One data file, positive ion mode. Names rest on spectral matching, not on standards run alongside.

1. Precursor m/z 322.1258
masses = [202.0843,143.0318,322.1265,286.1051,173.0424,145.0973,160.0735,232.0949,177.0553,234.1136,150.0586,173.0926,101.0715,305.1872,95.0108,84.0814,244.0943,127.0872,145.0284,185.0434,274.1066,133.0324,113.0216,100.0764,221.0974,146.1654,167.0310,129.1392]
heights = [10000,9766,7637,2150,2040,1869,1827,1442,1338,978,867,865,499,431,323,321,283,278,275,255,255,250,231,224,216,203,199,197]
ann = ["C10H13NNaO2+","C4H8NaO4+","precursor","","C5H10NaO5+","","C8H11NNaO+","C11H15NNaO3+ (C3H6O3 lost)","C10H9O3+","C13H16NO3+ (CH5NaO3 lost)","","","","","","","","","","","","","","","","","",""]
ID: Likely formula C14H21NO6 ([M+Na]+, ion C14H21NNaO6+). (p = 0.99). It comes off at 0.8 min.

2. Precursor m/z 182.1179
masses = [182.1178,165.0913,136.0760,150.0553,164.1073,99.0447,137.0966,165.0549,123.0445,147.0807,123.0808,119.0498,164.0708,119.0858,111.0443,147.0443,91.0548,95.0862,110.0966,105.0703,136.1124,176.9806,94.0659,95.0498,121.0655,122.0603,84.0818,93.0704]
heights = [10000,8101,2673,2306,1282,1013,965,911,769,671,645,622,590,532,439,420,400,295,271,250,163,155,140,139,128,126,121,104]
ann = ["precursor","C10H13O2+ (NH3 lost)","C8H10NO+ (C2H6O lost)","","C10H14NO+ (H2O lost)","C5H7O2+ (C5H9N lost)","C9H13O+ (CH3NO lost)","","C7H7O2+ (C3H9N lost)","C10H11O+ (H2O + NH3 lost)","C8H11O+ (C2H5NO lost)","C8H7O+ (C2H9NO lost)","","C9H11+ (CH5NO2 lost)","C6H7O2+ (C4H9N lost)","","C7H7+ (C3H9NO2 lost)","","","","","","","","","","",""]
ID: Ion formula C10H16NO2+; adduct and structure open. May be an in-source fragment. (p = 1.00). It comes off at 0.8 min.

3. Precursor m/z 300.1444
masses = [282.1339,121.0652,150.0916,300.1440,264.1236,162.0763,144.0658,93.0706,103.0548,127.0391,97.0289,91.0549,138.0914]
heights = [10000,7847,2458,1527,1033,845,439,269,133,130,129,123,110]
ann = ["C14H20NO5+ (H2O lost)","C8H9O+","C9H12NO+","precursor","C14H18NO4+ (2 H2O lost)","C6H12NO4+","C6H10NO3+","","","","","",""]
ID: Likely formula C14H21NO6 ([M+H]+, ion C14H22NO6+). (p = 0.99). It comes off at 0.8 min.
Structure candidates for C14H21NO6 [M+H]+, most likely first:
  0.06 Oc1ccc(CCNCC2(O)OCC(O)C(O)C2O)cc1 (in silico)
  0.05 OCC1OC(O)(CNCCc2ccc(O)cc2)C(O)C1O (in silico)
  0.89 not listed

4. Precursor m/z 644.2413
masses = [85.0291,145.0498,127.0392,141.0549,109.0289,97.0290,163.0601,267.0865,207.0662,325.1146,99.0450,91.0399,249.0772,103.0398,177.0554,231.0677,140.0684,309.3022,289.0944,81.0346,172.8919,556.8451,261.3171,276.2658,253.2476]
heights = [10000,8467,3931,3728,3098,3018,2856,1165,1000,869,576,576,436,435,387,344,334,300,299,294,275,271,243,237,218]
ann = ["C4H5O2+","C6H9O4+","C6H7O3+","C7H9O3+","C6H5O2+","C5H5O2+","C6H11O5+","C13H15O6+","C11H11O4+","C12H21O10+","C5H7O2+","C3H7O3+","C13H13O5+","C4H7O3+","","","","","","","","","","",""]
ID: Ion formula C25H42NO18+; adduct and structure open. (p = 1.00). It comes off at 0.8 min.

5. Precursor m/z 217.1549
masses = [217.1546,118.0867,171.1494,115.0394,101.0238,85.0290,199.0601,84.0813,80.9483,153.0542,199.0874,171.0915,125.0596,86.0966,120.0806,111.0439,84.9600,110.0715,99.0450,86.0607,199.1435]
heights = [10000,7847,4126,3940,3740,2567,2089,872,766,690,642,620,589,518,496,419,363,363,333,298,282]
ann = ["precursor","C5H12NO2+ (C5H9NO lost)","C9H19N2O+ (CH2O2 lost)","C5H7O3+","C4H5O3+","C4H5O2+","","C5H10N+","","","","","C7H9O2+ (C3H12N2O lost)","C5H12N+","C8H10N+ (C2H11NO3 lost)","C6H7O2+","","","C5H7O2+","",""]
ID: Likely formula C10H20N2O3 ([M+H]+, ion C10H21N2O3+). Class: Carboxylic acids and derivatives. (p = 0.96). It comes off at 0.8 min.

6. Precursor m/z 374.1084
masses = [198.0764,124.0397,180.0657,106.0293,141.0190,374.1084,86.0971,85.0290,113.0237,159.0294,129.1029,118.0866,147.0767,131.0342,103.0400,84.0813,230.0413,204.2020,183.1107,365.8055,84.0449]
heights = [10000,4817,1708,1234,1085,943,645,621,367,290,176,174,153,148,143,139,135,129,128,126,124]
ann = ["C9H12NO4+","C6H6NO2+","C9H10NO3+","C6H4NO+","C6H5O4+","precursor","C5H12N+","C4H5O2+","","","","","","","","","","","","",""]
ID: Ion formula C15H20NO10+; adduct and structure open. (p = 1.00). It comes off at 0.9 min.

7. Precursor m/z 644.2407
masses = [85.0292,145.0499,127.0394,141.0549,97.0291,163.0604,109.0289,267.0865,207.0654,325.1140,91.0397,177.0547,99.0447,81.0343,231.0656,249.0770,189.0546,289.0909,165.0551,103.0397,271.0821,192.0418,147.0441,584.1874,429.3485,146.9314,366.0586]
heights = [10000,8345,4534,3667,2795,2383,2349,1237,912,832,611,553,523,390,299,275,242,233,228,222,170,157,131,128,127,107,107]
ann = ["C4H5O2+","C6H9O4+","C6H7O3+","C7H9O3+","C5H5O2+","C6H11O5+","C6H5O2+","C13H15O6+","C11H11O4+","C12H21O10+","C3H7O3+","C10H9O3+","C5H7O2+","","","","","","","","","","","","","",""]
ID: Ion formula C25H42NO18+; adduct and structure open. (p = 1.00). It comes off at 0.9 min.

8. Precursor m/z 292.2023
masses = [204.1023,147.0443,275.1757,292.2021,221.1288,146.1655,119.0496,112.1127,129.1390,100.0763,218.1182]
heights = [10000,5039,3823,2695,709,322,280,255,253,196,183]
ann = ["C12H14NO2+ (C4H12N2 lost)","C9H7O2+","C16H23N2O2+ (NH3 lost)","precursor","C12H17N2O2+ (C4H9N lost)","","","","","",""]
ID: Likely formula C16H25N3O2 ([M+H]+, ion C16H26N3O2+). (p = 0.99). It comes off at 0.9 min.
Structure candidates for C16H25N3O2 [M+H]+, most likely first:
  0.19 NCCCCNCCCNC(=O)C=Cc1ccc(O)cc1 (in silico)
  0.11 p-Coumaroyl spermidine, NCCCNCCCCNC(=O)C=Cc1ccc(O)cc1
  0.70 not listed

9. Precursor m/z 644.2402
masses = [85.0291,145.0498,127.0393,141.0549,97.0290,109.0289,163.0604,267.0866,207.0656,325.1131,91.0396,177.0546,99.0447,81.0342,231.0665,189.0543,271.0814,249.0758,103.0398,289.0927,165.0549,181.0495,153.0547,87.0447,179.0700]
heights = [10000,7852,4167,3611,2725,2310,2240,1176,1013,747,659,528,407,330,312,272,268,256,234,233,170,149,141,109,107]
ann = ["C4H5O2+","C6H9O4+","C6H7O3+","C7H9O3+","C5H5O2+","C6H5O2+","C6H11O5+","C13H15O6+","C11H11O4+","C12H21O10+","C3H7O3+","C10H9O3+","C5H7O2+","","","","","","","","","","","",""]
ID: Ion formula C25H42NO18+; adduct and structure open. (p = 1.00). It comes off at 1.0 min.

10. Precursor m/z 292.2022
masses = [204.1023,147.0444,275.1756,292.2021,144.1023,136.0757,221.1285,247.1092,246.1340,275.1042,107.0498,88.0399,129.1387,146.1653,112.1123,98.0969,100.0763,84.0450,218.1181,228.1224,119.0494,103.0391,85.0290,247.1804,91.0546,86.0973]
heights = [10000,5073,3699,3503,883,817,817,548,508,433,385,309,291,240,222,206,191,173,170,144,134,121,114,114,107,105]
ann = ["C12H14NO2+ (C4H12N2 lost)","C9H7O2+","C16H23N2O2+ (NH3 lost)","precursor","C7H14NO2+","C8H10NO+","C12H17N2O2+ (C4H9N lost)","","","","","","","","","","","","","","","","","","",""]
ID: Ion formula C16H26N3O2+; adduct and structure open. (p = 1.00). It comes off at 1.0 min.

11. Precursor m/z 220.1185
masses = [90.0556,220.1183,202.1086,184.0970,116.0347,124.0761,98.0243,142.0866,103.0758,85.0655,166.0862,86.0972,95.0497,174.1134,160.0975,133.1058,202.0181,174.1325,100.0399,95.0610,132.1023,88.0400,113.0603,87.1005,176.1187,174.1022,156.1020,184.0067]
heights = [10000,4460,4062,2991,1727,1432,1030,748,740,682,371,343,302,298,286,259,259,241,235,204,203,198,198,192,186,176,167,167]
ann = ["C3H8NO2+","precursor","C9H16NO4+ (H2O lost)","C9H14NO3+ (2 H2O lost)","C4H6NO3+ (*C(=O)NCCC(=O)O)","C7H10NO+ (C2H8O4 lost)","C4H4NO2+","C7H12NO2+ (C2H6O3 lost)","C5H11O2+ (*C(O)C(C)(C)CO)","C5H9O+","C9H12NO2+ (3 H2O lost)","C5H12N+","C6H7O+","C8H16NO3+ (CH2O2 lost)","C7H14NO3+ (*CNC(=O)C(O)C(C)(C)CO)","","","","C4H6NO2+","","","","C6H9O2+","","","","C8H14NO2+ (CH2O2 + H2O lost)",""]
ID: Putatively pantothenic acid (C9H17NO5, [M+H]+): CC(C)(CO)C(O)C(=O)NCCC(=O)O. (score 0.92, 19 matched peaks). It comes off at 1.0 min.

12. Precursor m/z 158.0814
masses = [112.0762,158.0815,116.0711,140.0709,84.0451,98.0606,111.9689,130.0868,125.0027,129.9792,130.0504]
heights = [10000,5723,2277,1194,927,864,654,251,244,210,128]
ann = ["C6H10NO+ (CH2O2 lost)","precursor","C5H10NO2+ (C2H2O lost)","C7H10NO2+ (H2O lost)","C4H6NO+ (C3H6O2 lost)","C5H8NO+ (C2H4O2 lost)","","","","",""]
ID: Likely formula C7H11NO3 ([M+H]+, ion C7H12NO3+). (p = 0.95). It comes off at 1.1 min.
Structure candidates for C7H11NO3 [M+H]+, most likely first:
  0.35 N-acetylproline, CC(=O)N1CCCC1C(=O)O
  0.65 not listed

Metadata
Sample origin: Mus musculus
Acquired on: Q Exactive
Health: healthy
Method: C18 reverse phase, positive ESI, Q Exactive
Extract: methanol-water (4:1)
Material: feces
Project: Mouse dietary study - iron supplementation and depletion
